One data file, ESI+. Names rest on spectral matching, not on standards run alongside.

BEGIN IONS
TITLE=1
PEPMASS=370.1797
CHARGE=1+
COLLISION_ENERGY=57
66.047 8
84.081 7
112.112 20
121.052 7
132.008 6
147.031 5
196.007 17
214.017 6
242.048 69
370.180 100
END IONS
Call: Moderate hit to Amisulpride, C1CCC(CNC(=O)c2cc(S(=O)(=O)CC)c(N)cc2OC)N1CC; C17H27N3O4S as [M+H]+. The formula is firmer than the structure. Retention time: 1.1 min.
Peaks: 84.081: C5H10N+ | 112.112: C7H14N+ | 196.007: C8H6NO3S+ loss of C9H22N2O | 214.017: C8H8NO4S+ loss of C9H20N2 | 242.048: C10H12NO4S+ loss of C7H16N2 | 370.180: C17H28N3O4S+ (precursor)

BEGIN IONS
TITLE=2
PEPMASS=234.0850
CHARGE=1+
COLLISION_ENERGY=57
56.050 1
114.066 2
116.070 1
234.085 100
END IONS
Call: The ion is C9H13N3NaO3+. Another ion of the same compound would help confirm this. Estimated probability 0.90. Retention time: 1.1 min.
Peaks: 56.050: C3H6N+ loss of C6H7N2NaO3 | 114.066: C4H8N3O+ loss of C5H5NaO2 | 116.070: C5H10NO2+ loss of C4H3N2NaO | 234.085: C9H13N3NaO3+ (precursor)

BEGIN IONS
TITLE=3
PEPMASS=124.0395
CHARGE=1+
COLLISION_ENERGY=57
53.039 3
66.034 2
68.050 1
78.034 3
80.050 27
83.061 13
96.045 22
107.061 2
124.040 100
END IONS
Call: nicotinic acid, C6H5NO2, [M+H]+, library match (level 2). SMILES O=C(O)c1cccnc1 Ambiguous: Isonicotinic acid (O=C(O)c1ccncc1) fits too. Retention time: 1.1 min.
Peaks: 53.039: C4H5+ loss of C2HNO2 | 68.050: C4H6N+ loss of C2O2 | 78.034: C5H4N+ loss of CH2O2 | 80.050: C5H6N+ loss of CO2 | 96.045: C5H6NO+ loss of CO | 124.040: C6H6NO2+ (precursor)

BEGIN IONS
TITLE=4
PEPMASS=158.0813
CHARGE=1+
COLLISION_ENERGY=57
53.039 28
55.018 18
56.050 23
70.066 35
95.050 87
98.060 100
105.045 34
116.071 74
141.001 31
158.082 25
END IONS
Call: The ion is C7H12NO3+. Estimated probability 0.98. Retention time: 1.1 min.
Peaks: 53.039: C4H5+ loss of C3H7NO3 | 55.018: C3H3O+ loss of C4H9NO2 | 56.050: C3H6N+ loss of C4H6O3 | 70.066: C4H8N+ loss of C3H4O3 | 95.050: C6H7O+ loss of CH5NO2 | 98.060: C5H8NO+ loss of C2H4O2 | 116.071: C5H10NO2+ loss of C2H2O | 158.082: C7H12NO3+ (precursor)

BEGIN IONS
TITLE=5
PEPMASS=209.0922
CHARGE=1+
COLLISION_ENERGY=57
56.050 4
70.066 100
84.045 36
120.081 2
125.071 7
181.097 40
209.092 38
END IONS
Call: The ion is C10H13N2O3+. Estimated probability 1.00. Retention time: 1.1 min.
Peaks: 70.066: C4H8N+ loss of C6H5NO3 | 84.045: C4H6NO+ loss of C6H7NO2 | 125.071: C6H9N2O+ loss of C4H4O2 | 181.097: C9H13N2O2+ loss of CO | 209.092: C10H13N2O3+ (precursor)

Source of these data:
Mass spectrometer: Thermo Q Exactive HF hybrid Orbitrap
Treatment: Amisulpride
Run type: medium control
Dose: 20 µM
Medium: Brain Heart Infusion
Material: bacterial growth medium
This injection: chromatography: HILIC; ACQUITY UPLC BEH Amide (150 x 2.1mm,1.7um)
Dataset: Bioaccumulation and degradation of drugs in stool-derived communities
